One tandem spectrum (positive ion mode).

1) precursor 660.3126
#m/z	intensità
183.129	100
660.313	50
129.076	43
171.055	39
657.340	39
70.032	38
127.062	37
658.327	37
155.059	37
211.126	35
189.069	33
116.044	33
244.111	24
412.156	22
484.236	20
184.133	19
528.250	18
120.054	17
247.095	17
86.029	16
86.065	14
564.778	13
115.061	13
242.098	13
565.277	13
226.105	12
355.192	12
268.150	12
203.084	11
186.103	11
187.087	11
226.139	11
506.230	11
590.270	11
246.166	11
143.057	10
Best formula C32H40F3N7O5 as [M+H]+; not identified further. RT 2.6 min.
Annotated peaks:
  129.076 C4H9N4O+
  171.055 C10H7N2O+
  183.129 C10H16FN2+
  211.126 C8H17F2N2O2+
  528.250 C29H31FN7O2+
  660.313 precursor

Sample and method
Source given for the study: Skin microbe isolates
Mass spectrometer: impact HD
Run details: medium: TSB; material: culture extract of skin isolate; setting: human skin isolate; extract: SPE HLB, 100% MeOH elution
Dataset: Human Skin Microbiome Isolates
MassIVE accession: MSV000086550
